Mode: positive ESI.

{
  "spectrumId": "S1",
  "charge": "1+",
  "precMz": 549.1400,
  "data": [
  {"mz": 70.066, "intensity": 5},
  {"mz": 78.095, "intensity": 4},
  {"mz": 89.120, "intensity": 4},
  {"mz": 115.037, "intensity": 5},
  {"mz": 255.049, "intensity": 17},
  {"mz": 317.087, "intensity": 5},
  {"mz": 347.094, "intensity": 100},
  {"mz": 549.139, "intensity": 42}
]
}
Unassigned. Retention time: 0.5 min.

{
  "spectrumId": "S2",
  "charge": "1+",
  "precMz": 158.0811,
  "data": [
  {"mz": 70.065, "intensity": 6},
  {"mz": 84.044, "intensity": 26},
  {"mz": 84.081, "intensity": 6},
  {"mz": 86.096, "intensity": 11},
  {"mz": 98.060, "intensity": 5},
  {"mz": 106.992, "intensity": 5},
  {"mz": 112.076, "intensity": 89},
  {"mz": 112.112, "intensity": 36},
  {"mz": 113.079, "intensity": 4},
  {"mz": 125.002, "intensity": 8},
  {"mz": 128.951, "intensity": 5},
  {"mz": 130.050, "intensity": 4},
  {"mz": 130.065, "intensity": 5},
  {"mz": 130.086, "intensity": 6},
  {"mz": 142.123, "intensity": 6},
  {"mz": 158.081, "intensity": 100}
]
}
Composition C7H12NO3+; not identified further. Class: Carboxylic acids and derivatives. (p = 1.00). Retention time: 0.5 min.
Peak formulas, by exact mass: 70.065: C4H8N+ loss of C3H4O3; 84.044: C4H6NO+ loss of C3H6O2; 84.081: C5H10N+ loss of C2H2O3; 86.096: C5H12N+ loss of C2O3; 98.060: C5H8NO+ loss of C2H4O2; 112.076: C6H10NO+ loss of CH2O2; 130.050: C5H8NO3+ loss of C2H4; 130.086: C6H12NO2+ loss of CO; 158.081: precursor
Candidates, with the chance of each: 2-(ethylamino)pentanedioic acid, CCNC(CCC(=O)O)C(=O)O as [M+H-H2O]+ (0.10); 1-ethyl-5-oxopyrrolidine-2-carboxylic acid, CCN1C(=O)CCC1C(=O)O as [M+H]+ (0.06); none of these (0.84)

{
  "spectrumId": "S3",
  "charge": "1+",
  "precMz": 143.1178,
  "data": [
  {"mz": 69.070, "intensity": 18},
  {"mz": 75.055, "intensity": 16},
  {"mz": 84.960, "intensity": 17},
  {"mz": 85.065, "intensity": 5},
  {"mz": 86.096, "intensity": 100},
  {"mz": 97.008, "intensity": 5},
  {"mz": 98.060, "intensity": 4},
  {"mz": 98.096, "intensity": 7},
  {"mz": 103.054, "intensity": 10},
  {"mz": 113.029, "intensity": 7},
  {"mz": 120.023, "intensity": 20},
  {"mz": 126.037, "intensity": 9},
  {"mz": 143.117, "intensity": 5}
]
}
Likely formula C7H14N2O ([M+H]+, ion C7H15N2O+). Class: Carboxylic acids and derivatives. (p = 0.90). Retention time: 0.5 min.
Peak formulas, by exact mass: 69.070: C5H9+ loss of C2H6N2O; 75.055: C2H7N2O+ loss of C5H8; 85.065: C5H9O+ loss of C2H6N2; 86.096: C5H12N+ loss of C2H3NO; 98.060: C5H8NO+ loss of C2H7N; 98.096: C6H12N+ loss of CH3NO; 143.117: precursor

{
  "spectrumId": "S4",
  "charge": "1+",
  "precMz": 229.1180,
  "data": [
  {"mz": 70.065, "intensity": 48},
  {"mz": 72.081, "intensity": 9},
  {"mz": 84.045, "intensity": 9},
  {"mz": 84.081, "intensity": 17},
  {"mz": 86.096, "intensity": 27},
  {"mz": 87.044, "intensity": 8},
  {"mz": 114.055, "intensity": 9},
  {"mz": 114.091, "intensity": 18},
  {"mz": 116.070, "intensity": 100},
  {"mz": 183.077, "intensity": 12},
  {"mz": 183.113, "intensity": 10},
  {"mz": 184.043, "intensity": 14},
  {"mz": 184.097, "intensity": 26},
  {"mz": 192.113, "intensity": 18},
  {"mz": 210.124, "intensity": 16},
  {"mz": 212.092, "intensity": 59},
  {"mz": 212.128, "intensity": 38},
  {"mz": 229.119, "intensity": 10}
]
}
Likely formula C10H16N2O4 ([M+H]+, ion C10H17N2O4+). Class: Carboxylic acids and derivatives. (p = 0.98). Retention time: 0.5 min.
Peak formulas, by exact mass: 70.065: C4H8N+; 72.081: C4H10N+; 84.045: C4H6NO+; 84.081: C5H10N+; 86.096: C5H12N+; 87.044: C4H7O2+; 114.055: C5H8NO2+; 114.091: C6H12NO+; 116.070: C5H10NO2+; 183.077: C8H11N2O3+ loss of C2H6O; 183.113: C9H15N2O2+ loss of CH2O2; 184.097: C9H14NO3+ loss of CH3NO; 212.092: C10H14NO4+ loss of NH3; 229.119: precursor
Candidates for C10H16N2O4 [M+H]+, with the chance of each: CC(CC(N)=O)C(=O)N1CCCC1C(=O)O (0.33); NC(=O)CCCC(=O)N1CCCC1C(=O)O (in silico) (0.03); none of these (0.64)

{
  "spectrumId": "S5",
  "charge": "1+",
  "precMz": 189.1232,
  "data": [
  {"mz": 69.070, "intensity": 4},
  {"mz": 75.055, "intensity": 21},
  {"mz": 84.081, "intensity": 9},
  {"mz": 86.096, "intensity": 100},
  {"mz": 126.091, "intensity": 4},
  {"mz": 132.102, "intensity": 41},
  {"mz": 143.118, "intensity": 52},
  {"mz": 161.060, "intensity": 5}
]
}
Likely formula C8H16N2O3 ([M+H]+, ion C8H17N2O3+). (p = 0.95). Retention time: 0.6 min.
Peak formulas, by exact mass: 69.070: C5H9+; 75.055: C2H7N2O+; 84.081: C5H10N+; 86.096: C5H12N+; 126.091: C7H12NO+ loss of CH5NO2; 132.102: C6H14NO2+ loss of C2H3NO; 143.118: C7H15N2O+ loss of CH2O2
Candidates for C8H16N2O3 [M+H]+, with the chance of each: Gly-Ile, CCC(C)C(NC(=O)CN)C(=O)O (0.15); Gly-Leu, CC(C)CC(NC(=O)CN)C(=O)O (0.12); none of these (0.73)

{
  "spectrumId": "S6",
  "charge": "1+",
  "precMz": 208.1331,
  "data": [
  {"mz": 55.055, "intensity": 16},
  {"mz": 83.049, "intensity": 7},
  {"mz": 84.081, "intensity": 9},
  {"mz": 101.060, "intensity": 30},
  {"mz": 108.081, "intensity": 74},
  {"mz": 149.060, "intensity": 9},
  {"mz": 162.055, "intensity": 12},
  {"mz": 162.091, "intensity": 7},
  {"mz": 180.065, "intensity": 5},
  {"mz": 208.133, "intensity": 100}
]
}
Composition C12H18NO2+; not identified further. (p = 1.00). Retention time: 0.6 min.
Peak formulas, by exact mass: 55.055: C4H7+; 83.049: C5H7O+; 84.081: C5H10N+; 101.060: C5H9O2+; 108.081: C7H10N+; 149.060: C9H9O2+ loss of C3H9N; 162.091: C10H12NO+ loss of C2H6O; 208.133: precursor

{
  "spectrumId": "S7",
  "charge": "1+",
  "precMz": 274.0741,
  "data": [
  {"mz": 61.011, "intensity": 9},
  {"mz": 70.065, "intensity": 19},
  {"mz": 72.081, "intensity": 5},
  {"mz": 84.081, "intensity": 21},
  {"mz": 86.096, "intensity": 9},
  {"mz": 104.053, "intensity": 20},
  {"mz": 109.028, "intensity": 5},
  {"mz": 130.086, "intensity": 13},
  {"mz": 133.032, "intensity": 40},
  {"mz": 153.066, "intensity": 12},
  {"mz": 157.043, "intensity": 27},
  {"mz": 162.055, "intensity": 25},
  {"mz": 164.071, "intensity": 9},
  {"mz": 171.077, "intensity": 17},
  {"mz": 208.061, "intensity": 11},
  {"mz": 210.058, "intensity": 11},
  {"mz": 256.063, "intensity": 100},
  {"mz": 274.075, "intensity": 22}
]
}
Likely formula C11H15NO5S ([M+H]+, ion C11H16NO5S+). Class: Carboxylic acids and derivatives. (p = 0.94). Retention time: 0.6 min.
Peak formulas, by exact mass: 61.011: C2H5S+; 70.065: C4H8N+; 72.081: C4H10N+; 84.081: C5H10N+; 86.096: C5H12N+; 104.053: C4H10NS+; 109.028: C6H5O2+; 130.086: C6H12NO2+; 133.032: C5H9O2S+; 162.055: C9H8NO2+; 164.071: C9H10NO2+; 208.061: C10H10NO4+ loss of CH6OS; 210.058: C10H12NO2S+ loss of CH2O2 + H2O; 256.063: C11H14NO4S+ loss of H2O; 274.075: precursor
Candidates for C11H15NO5S [M+H]+, with the chance of each: CSCCC(NC(=O)c1ccc(CO)o1)C(=O)O (in silico) (0.16); none of these (0.84)

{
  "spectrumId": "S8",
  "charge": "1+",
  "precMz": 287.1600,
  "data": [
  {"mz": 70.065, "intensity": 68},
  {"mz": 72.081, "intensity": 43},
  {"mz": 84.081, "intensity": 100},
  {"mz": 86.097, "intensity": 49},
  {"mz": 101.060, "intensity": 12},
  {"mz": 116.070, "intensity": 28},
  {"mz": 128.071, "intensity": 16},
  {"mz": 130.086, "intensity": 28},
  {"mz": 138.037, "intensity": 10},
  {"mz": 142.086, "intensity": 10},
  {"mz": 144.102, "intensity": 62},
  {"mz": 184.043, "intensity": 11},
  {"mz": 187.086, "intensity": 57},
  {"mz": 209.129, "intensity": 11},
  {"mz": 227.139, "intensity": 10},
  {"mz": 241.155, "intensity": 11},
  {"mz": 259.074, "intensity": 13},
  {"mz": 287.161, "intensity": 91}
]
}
Likely formula C13H22N2O5 ([M+H]+, ion C13H23N2O5+). Class: Carboxylic acids and derivatives. (p = 0.90). Retention time: 0.6 min.
Peak formulas, by exact mass: 70.065: C4H8N+; 72.081: C4H10N+; 84.081: C5H10N+; 86.097: C5H12N+; 101.060: C5H9O2+; 116.070: C5H10NO2+; 128.071: C6H10NO2+; 130.086: C6H12NO2+; 142.086: C7H12NO2+; 144.102: C7H14NO2+; 187.086: C11H11N2O+; 209.129: C11H17N2O2+ loss of C2H6O3; 227.139: C11H19N2O3+ loss of C2H4O2; 241.155: C12H21N2O3+ loss of CH2O2; 287.161: precursor

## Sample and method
Species: Mus musculus
MS platform: Q Exactive
Latitude and longitude as deposited: 42.06 N, 87.67 W
Treatment: BBS (control)
Method: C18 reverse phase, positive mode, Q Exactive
Time: pre sleep deprivation
Material: stool
Strain: C57BL/6N
Extract: methanol-water (1:1)
Sleep: ad libitum
Title: ONR Primary - Stool
Keywords: sleep, GNPS, ONR, Stool, Metabolomics
